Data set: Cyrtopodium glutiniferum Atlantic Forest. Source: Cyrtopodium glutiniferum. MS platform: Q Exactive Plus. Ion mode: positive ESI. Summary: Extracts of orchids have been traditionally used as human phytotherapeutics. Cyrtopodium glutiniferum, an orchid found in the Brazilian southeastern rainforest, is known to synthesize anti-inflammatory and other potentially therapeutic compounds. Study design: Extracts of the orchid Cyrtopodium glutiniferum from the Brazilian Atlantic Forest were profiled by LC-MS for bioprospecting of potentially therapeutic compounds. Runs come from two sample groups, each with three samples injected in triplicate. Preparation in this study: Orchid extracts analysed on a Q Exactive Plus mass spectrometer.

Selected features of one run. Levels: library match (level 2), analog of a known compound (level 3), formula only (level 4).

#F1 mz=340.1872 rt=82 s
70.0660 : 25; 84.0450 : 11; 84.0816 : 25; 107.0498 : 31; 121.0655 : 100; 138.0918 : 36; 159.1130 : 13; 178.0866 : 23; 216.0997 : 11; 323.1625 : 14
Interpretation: Composition C16H26N3O5+; not identified further. (p = 0.99).
Annotated peaks: 70.0660 C4H8N+; 84.0450 C4H6NO+; 84.0816 C5H10N+; 107.0498 C7H7O+; 121.0655 C8H9O+; 138.0918 C8H12NO+; 159.1130 C7H15N2O2+ (loss of C9H11NO3); 178.0866 C10H12NO2+ (loss of C6H14N2O3); 216.0997 C8H14N3O4+ (loss of C8H12O); 323.1625 C16H23N2O5+ (loss of NH3)

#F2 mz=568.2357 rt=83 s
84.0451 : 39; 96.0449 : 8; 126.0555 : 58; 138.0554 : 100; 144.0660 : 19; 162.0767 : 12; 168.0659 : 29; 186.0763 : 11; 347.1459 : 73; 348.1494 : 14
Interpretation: Likely formula C22H37N3O14 ([M+H]+, ion C22H38N3O14+). Likely class: Organooxygen compounds. (p = 0.97).
Possible structures for C22H37N3O14 [M+H]+ (probability): (NAG)(NAM)-A, CC(=O)NC1C(OC2C(CO)OC(O)C(NC(C)=O)C2OC(C)C(=O)NC(C)C(=O)O)OC(CO)C(O)C1O: 0.11; CC(=O)NC1C(O)OC(CO)C(OC2OC(CO)C(O)C(OC(C)C(=O)NC(C)C(=O)O)C2NC(C)=O)C1O (in silico): 0.05; something else: 0.84
Annotated peaks: 84.0451 C4H6NO+; 96.0449 C5H6NO+; 126.0555 C6H8NO2+; 138.0554 C7H8NO2+; 144.0660 C6H10NO3+; 162.0767 C6H12NO4+; 168.0659 C8H10NO3+; 186.0763 C8H12NO4+; 347.1459 C14H23N2O8+

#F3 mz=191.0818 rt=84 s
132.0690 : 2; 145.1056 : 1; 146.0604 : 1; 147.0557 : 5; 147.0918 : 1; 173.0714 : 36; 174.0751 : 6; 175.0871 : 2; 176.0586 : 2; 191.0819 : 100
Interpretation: Likely formula C10H10N2O2 ([M+H]+, ion C10H11N2O2+). (p = 0.93).
Possible structures for C10H10N2O2 [M+H]+ (probability): 2-[(1S)-1-hydroxyethyl]-1H-quinazolin-4-one, CC(O)c1nc(O)c2ccccc2n1: 0.20; something else: 0.80
Annotated peaks: 147.0557 C8H7N2O+ (loss of C2H4O); 173.0714 C10H9N2O+ (loss of H2O); 191.0819 C10H11N2O2+ (precursor)

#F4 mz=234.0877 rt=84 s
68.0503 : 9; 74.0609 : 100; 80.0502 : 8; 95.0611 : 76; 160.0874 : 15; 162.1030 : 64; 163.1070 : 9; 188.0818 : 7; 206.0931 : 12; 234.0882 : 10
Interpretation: Likely formula C11H11N3O3 ([M+H]+, ion C11H12N3O3+). (p = 0.90).
Possible structures for C11H11N3O3 [M+H]+ (probability): O=Cc1cccn1C(Cc1cnc[nH]1)C(=O)O (in silico): 0.13; something else: 0.87
Annotated peaks: 68.0503 C4H6N+ (loss of C7H6N2O3); 74.0609 C3H8NO+ (loss of C8H4N2O2); 80.0502 C5H6N+ (loss of C6H6N2O3); 95.0611 C5H7N2+ (loss of C6H5NO3); 160.0874 C9H10N3+ (loss of C2H2O3); 162.1030 C9H12N3+ (loss of C2O3); 206.0931 C10H12N3O2+ (loss of CO); 234.0882 C11H12N3O3+ (precursor)

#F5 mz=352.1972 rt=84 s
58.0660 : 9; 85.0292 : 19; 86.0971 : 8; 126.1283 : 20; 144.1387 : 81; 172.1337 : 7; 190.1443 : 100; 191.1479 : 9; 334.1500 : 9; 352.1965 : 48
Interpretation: Likely formula C15H29NO8 ([M+H]+, ion C15H30NO8+). (p = 0.98).
Annotated peaks: 58.0660 C3H8N+; 85.0292 C4H5O2+; 86.0971 C5H12N+; 126.1283 C8H16N+; 144.1387 C8H18NO+; 172.1337 C9H18NO2+ (loss of C6H12O6); 190.1443 C9H20NO3+ (loss of C6H10O5); 352.1965 C15H30NO8+ (precursor)

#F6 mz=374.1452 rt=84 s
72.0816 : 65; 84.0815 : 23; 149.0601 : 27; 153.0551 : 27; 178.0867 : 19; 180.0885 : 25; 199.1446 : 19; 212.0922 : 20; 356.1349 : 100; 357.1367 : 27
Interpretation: Likely formula C16H23NO9 ([M+H]+, ion C16H24NO9+). (p = 0.99).
Annotated peaks: 72.0816 C4H10N+; 84.0815 C5H10N+; 149.0601 C9H9O2+; 153.0551 C8H9O3+; 178.0867 C10H12NO2+ (loss of C6H12O7); 180.0885 C6H14NO5+ (loss of C10H10O4); 212.0922 C10H14NO4+ (loss of C6H10O5); 356.1349 C16H22NO8+ (loss of H2O)

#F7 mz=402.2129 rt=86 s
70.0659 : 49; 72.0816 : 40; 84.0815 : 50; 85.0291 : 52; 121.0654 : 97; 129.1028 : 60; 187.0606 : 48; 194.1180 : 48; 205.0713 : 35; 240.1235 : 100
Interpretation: Composition C19H32NO8+; not identified further. (p = 0.94).
Annotated peaks: 85.0291 C4H5O2+; 121.0654 C8H9O+; 187.0606 C8H11O5+; 194.1180 C11H16NO2+; 205.0713 C8H13O6+ (loss of C11H19NO2); 240.1235 C12H18NO4+ (loss of C7H14O4)

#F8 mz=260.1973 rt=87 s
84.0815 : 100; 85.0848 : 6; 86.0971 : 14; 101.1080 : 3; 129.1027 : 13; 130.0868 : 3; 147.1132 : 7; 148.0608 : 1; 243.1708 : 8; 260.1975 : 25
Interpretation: [M+H]+, C12H25N3O3, C(N)(CCCCN)C(=O)NC(CC(C)C)C(=O)O, H-Lys-Leu-OH [level 2] No standard was run, so an isomer is possible.
Annotated peaks: 84.0815 C5H10N+ (loss of C7H16N2O3); 86.0971 C5H12N+ (loss of C7H14N2O3); 101.1080 C5H13N2+ (loss of C7H13NO3); 129.1027 C6H13N2O+ (loss of C6H13NO2); 130.0868 C6H12NO2+ (loss of C6H14N2O); 147.1132 C6H15N2O2+ (loss of C6H11NO); 243.1708 C12H23N2O3+ (loss of NH3); 260.1975 C12H26N3O3+ (precursor)

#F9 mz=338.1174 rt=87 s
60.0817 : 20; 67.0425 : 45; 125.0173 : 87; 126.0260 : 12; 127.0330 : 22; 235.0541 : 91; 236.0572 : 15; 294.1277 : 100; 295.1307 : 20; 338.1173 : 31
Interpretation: Unknown.

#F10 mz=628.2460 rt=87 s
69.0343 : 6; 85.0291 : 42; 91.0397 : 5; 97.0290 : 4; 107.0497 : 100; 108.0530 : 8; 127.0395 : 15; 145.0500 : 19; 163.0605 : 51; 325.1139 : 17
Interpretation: Composition C25H42NO17+; not identified further. (p = 1.00).
Annotated peaks: 69.0343 C4H5O+; 85.0291 C4H5O2+; 91.0397 C3H7O3+; 97.0290 C5H5O2+; 107.0497 C7H7O+; 127.0395 C6H7O3+; 145.0500 C6H9O4+; 163.0605 C6H11O5+; 325.1139 C12H21O10+

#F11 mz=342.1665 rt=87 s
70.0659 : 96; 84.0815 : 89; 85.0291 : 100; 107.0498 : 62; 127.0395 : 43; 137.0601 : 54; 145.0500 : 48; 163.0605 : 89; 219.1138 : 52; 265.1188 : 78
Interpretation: No annotation.

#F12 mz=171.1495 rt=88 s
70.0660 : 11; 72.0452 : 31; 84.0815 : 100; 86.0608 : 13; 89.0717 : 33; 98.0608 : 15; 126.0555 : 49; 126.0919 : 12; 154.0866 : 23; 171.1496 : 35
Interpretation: Likely formula C9H18N2O ([M+H]+, ion C9H19N2O+). (p = 0.93).
Annotated peaks: 70.0660 C4H8N+ (loss of C5H11NO); 72.0452 C3H6NO+ (loss of C6H13N); 84.0815 C5H10N+ (loss of C4H9NO); 86.0608 C4H8NO+ (loss of C5H11N); 89.0717 C3H9N2O+ (loss of C6H10); 98.0608 C5H8NO+ (loss of C4H11N); 126.0919 C7H12NO+ (loss of C2H7N); 171.1496 C9H19N2O+ (precursor)

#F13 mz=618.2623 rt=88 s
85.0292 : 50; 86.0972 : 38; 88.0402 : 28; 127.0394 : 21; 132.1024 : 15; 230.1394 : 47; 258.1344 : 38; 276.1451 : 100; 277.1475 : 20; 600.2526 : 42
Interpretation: Likely formula C24H43NO17 ([M+H]+, ion C24H44NO17+). (p = 0.96).
Annotated peaks: 85.0292 C4H5O2+; 86.0972 C5H12N+; 88.0402 C3H6NO2+; 127.0394 C6H7O3+; 132.1024 C6H14NO2+; 230.1394 C11H20NO4+; 258.1344 C12H20NO5+; 276.1451 C12H22NO6+; 600.2526 C24H42NO16+ (loss of H2O)

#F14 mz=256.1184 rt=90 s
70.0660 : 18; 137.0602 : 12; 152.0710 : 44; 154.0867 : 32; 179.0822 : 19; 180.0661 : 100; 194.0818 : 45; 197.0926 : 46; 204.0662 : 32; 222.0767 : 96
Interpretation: Likely formula C12H17NO5 ([M+H]+, ion C12H18NO5+). (p = 0.94).
Annotated peaks: 70.0660 C4H8N+ (loss of C8H10O5); 137.0602 C8H9O2+ (loss of C4H9NO3); 152.0710 C8H10NO2+ (loss of C4H8O3); 154.0867 C8H12NO2+ (loss of C4H6O3); 180.0661 C9H10NO3+ (loss of C3H8O2); 194.0818 C10H12NO3+ (loss of C2H6O2); 204.0662 C11H10NO3+ (loss of CH8O2); 222.0767 C11H12NO4+ (loss of CH6O)

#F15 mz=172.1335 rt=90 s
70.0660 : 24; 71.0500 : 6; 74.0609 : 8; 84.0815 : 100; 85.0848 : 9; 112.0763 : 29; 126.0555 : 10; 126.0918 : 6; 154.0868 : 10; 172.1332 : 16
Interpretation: Likely formula C9H17NO2 ([M+H]+, ion C9H18NO2+). (p = 0.86).
Annotated peaks: 70.0660 C4H8N+ (loss of C5H10O2); 71.0500 C4H7O+ (loss of C5H11NO); 74.0609 C3H8NO+ (loss of C6H10O); 84.0815 C5H10N+ (loss of C4H8O2); 112.0763 C6H10NO+ (loss of C3H8O); 126.0918 C7H12NO+ (loss of C2H6O); 172.1332 C9H18NO2+ (precursor)

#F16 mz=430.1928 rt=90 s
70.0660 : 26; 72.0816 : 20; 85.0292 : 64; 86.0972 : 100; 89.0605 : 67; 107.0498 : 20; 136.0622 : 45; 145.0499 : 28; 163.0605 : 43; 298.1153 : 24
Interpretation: Composition C16H32NO12+; not identified further. (p = 0.99).
Annotated peaks: 85.0292 C4H5O2+; 89.0605 C4H9O2+; 107.0498 C7H7O+; 145.0499 C6H9O4+; 163.0605 C6H11O5+; 298.1153 C10H20NO9+ (loss of C6H12O3)

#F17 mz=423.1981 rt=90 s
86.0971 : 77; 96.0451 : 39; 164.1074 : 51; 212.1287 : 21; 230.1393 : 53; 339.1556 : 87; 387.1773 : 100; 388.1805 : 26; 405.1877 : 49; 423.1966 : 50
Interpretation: Likely formula C17H30N2O10 ([M+H]+, ion C17H31N2O10+). (p = 0.93).
Possible structures for C17H30N2O10 [M+H]+ (probability): N-Fructosyl isoleucylglutamate, CCC(C)C(NCC1(O)OCC(O)C(O)C1O)C(=O)NC(CCC(=O)O)C(=O)O: 0.14; CC(C)CC(NCC(=O)C(O)C(O)C(O)CO)C(=O)NC(CCC(=O)O)C(=O)O (in silico): 0.10; something else: 0.76
Annotated peaks: 86.0971 C5H12N+; 96.0451 C5H6NO+; 164.1074 C10H14NO+; 212.1287 C11H18NO3+; 230.1393 C11H20NO4+ (loss of C6H11NO6); 387.1773 C17H27N2O8+ (loss of 2 H2O); 423.1966 C17H31N2O10+ (precursor)

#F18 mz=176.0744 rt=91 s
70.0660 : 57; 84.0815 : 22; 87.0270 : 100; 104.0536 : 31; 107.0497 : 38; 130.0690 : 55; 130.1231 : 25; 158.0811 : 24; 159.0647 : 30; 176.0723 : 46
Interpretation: Ion formula probably C7H14NO2S+. (p = 0.78).
Annotated peaks: 70.0660 C4H8N+ (loss of C3H6O2S); 84.0815 C5H10N+ (loss of C2H4O2S); 87.0270 C4H7S+ (loss of C3H7NO2); 104.0536 C4H10NS+ (loss of C3H4O2); 107.0497 C7H7O+ (loss of H7NOS); 130.0690 C6H12NS+ (loss of CH2O2)

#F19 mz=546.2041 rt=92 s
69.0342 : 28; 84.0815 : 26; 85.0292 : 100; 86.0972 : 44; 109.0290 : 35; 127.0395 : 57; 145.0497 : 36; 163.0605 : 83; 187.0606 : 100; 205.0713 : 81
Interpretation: Composition C20H36NO16+; not identified further. (p = 0.99).
Annotated peaks: 69.0342 C4H5O+; 85.0292 C4H5O2+; 109.0290 C6H5O2+; 127.0395 C6H7O3+; 145.0497 C6H9O4+; 163.0605 C6H11O5+; 187.0606 C8H11O5+; 205.0713 C8H13O6+

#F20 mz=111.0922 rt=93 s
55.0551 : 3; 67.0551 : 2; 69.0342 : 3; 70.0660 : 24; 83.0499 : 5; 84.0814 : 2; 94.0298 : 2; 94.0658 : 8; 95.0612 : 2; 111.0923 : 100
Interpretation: Composition C6H11N2+; not identified further. (p = 1.00).
Annotated peaks: 55.0551 C4H7+ (loss of C2H4N2); 67.0551 C5H7+ (loss of CH4N2); 70.0660 C4H8N+ (loss of C2H3N); 84.0814 C5H10N+ (loss of HCN); 94.0658 C6H8N+ (loss of NH3); 95.0612 C5H7N2+ (loss of CH4); 111.0923 C6H11N2+ (precursor)

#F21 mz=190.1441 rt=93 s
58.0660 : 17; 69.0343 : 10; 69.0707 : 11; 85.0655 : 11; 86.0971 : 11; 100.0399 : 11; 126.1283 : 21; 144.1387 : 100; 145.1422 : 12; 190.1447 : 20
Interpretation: Likely formula C9H19NO3 ([M+H]+, ion C9H20NO3+). (p = 0.98).
Possible structures for C9H19NO3 [M+H]+ (probability): CCC(C)C(NC(C)CO)C(=O)O: 0.10; something else: 0.90
Annotated peaks: 58.0660 C3H8N+ (loss of C6H12O3); 69.0343 C4H5O+ (loss of C5H15NO2); 69.0707 C5H9+ (loss of C4H11NO3); 85.0655 C5H9O+ (loss of C4H11NO2); 86.0971 C5H12N+ (loss of C4H8O3); 100.0399 C4H6NO2+ (loss of C5H14O); 126.1283 C8H16N+ (loss of CH2O2 + H2O); 144.1387 C8H18NO+ (loss of CH2O2); 190.1447 C9H20NO3+ (precursor)

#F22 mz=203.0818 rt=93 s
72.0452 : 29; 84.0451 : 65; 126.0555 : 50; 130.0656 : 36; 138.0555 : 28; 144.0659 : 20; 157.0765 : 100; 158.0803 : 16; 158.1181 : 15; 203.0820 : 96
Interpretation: Composition C11H11N2O2+; not identified further. (p = 1.00).
Annotated peaks: 72.0452 C3H6NO+ (loss of C8H5NO); 84.0451 C4H6NO+ (loss of C7H5NO); 126.0555 C6H8NO2+ (loss of C5H3N); 130.0656 C9H8N+ (loss of C2H3NO2); 138.0555 C7H8NO2+ (loss of C4H3N); 157.0765 C10H9N2+ (loss of CH2O2); 203.0820 C11H11N2O2+ (precursor)

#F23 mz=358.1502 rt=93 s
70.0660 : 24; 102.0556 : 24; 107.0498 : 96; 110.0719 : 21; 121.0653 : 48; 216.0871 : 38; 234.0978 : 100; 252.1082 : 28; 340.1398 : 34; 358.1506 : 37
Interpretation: Composition C16H24NO8+; not identified further. (p = 0.99).
Annotated peaks: 70.0660 C4H8N+; 102.0556 C4H8NO2+; 107.0498 C7H7O+; 121.0653 C8H9O+; 216.0871 C9H14NO5+ (loss of C7H10O3); 234.0978 C9H16NO6+ (loss of C7H8O2); 252.1082 C9H18NO7+ (loss of C7H6O); 358.1506 C16H24NO8+ (precursor)

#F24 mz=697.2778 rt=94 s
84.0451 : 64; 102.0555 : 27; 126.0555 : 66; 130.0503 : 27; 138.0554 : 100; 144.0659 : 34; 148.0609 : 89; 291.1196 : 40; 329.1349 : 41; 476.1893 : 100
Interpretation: Likely formula C27H44N4O17 ([M+H]+, ion C27H45N4O17+). (p = 0.87).
Possible structures for C27H44N4O17 [M+H]+ (probability): (NAG)(NAM)-Ae, CC(=O)NC1C(OC2C(CO)OC(O)C(NC(C)=O)C2OC(C)C(=O)NC(C)C(=O)NC(CCC(=O)O)C(=O)O)OC(CO)C(O)C1O: 0.47; something else: 0.53
Annotated peaks: 84.0451 C4H6NO+; 102.0555 C4H8NO2+; 126.0555 C6H8NO2+; 130.0503 C5H8NO3+; 138.0554 C7H8NO2+; 144.0659 C6H10NO3+; 148.0609 C5H10NO4+; 291.1196 C11H19N2O7+; 476.1893 C19H30N3O11+

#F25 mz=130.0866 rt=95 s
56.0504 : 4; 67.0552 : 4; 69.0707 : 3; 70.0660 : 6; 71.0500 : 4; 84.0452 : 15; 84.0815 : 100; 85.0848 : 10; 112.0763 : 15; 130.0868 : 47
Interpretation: Composition C6H12NO2+; not identified further. (p = 1.00).
Annotated peaks: 70.0660 C4H8N+ (loss of C2H4O2); 84.0452 C4H6NO+ (loss of C2H6O); 84.0815 C5H10N+ (loss of CH2O2); 112.0763 C6H10NO+ (loss of H2O); 130.0868 C6H12NO2+ (precursor)

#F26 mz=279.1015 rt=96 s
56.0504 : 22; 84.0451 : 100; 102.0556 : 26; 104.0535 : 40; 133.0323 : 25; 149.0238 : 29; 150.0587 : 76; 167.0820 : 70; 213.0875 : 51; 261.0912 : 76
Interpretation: Composition C10H19N2O5S+; not identified further. Likely class: Carboxylic acids and derivatives. (p = 1.00).
Annotated peaks: 56.0504 C3H6N+; 84.0451 C4H6NO+ (loss of C6H13NO4S); 102.0556 C4H8NO2+ (loss of C6H11NO3S); 104.0535 C4H10NS+ (loss of C6H9NO5); 133.0323 C5H9O2S+ (loss of C5H10N2O3); 149.0238 C8H5O3+ (loss of C2H14N2O2S); 150.0587 C5H12NO2S+ (loss of C5H7NO3); 167.0820 C8H11N2O2+ (loss of C2H8O3S); 213.0875 C9H13N2O4+ (loss of CH6OS); 261.0912 C10H17N2O4S+ (loss of H2O)

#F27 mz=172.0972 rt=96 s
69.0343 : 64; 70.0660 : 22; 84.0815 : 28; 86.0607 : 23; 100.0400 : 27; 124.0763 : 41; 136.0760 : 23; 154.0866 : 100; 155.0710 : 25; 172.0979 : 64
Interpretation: Composition C8H14NO3+; not identified further. (p = 0.95).
Annotated peaks: 69.0343 C4H5O+ (loss of C4H9NO2); 70.0660 C4H8N+ (loss of C4H6O3); 84.0815 C5H10N+ (loss of C3H4O3); 86.0607 C4H8NO+ (loss of C4H6O2); 100.0400 C4H6NO2+ (loss of C4H8O); 124.0763 C7H10NO+ (loss of CH4O2); 136.0760 C8H10NO+ (loss of 2 H2O); 154.0866 C8H12NO2+ (loss of H2O); 155.0710 C8H11O3+ (loss of NH3); 172.0979 C8H14NO3+ (precursor)

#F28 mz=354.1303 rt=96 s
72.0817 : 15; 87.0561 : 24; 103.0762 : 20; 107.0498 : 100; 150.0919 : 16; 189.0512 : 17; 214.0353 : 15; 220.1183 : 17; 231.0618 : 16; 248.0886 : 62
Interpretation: Likely formula C15H19N3O7 ([M+H]+, ion C15H20N3O7+). (p = 0.96).
Annotated peaks: 72.0817 C4H10N+; 87.0561 C3H7N2O+; 103.0762 C5H11O2+; 107.0498 C7H7O+; 150.0919 C9H12NO+; 189.0512 C6H9N2O5+ (loss of C9H11NO2); 214.0353 C8H8NO6+ (loss of C7H12N2O); 231.0618 C8H11N2O6+ (loss of C7H9NO); 248.0886 C8H14N3O6+ (loss of C7H6O)

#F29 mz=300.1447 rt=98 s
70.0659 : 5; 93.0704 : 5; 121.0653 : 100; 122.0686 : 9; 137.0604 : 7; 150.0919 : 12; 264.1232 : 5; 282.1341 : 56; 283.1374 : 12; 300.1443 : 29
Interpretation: Likely formula C14H21NO6 ([M+H]+, ion C14H22NO6+). (p = 0.99).
Possible structures for C14H21NO6 [M+H]+ (probability): Oc1ccc(CCNCC2(O)OCC(O)C(O)C2O)cc1 (in silico): 0.06; OCC1OC(O)(CNCCc2ccc(O)cc2)C(O)C1O (in silico): 0.05; something else: 0.89
Annotated peaks: 70.0659 C4H8N+; 93.0704 C7H9+; 121.0653 C8H9O+ (loss of C6H13NO5); 137.0604 C8H9O2+ (loss of C6H13NO4); 150.0919 C9H12NO+ (loss of C5H10O5); 300.1443 C14H22NO6+ (precursor)

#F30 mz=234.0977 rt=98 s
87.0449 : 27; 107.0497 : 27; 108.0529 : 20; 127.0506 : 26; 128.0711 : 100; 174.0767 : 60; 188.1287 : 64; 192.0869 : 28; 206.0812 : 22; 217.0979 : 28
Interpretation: Likely formula C9H15NO6 ([M+H]+, ion C9H16NO6+). Likely class: Carboxylic acids and derivatives. (p = 0.96).
Possible structures for C9H15NO6 [M+H]+ (probability): CC(=O)OC(C)C(NC(C)C(=O)O)C(=O)O: 0.10; 2-[[(1S)-1-carboxyethyl]amino]hexanedioic acid, CC(NC(CCCC(=O)O)C(=O)O)C(=O)O: 0.06; something else: 0.84
Annotated peaks: 87.0449 C4H7O2+ (loss of C5H9NO4); 107.0497 C7H7O+ (loss of C2H9NO5); 128.0711 C6H10NO2+ (loss of C3H6O4); 174.0767 C7H12NO4+ (loss of C2H4O2); 192.0869 C7H14NO5+ (loss of C2H2O)
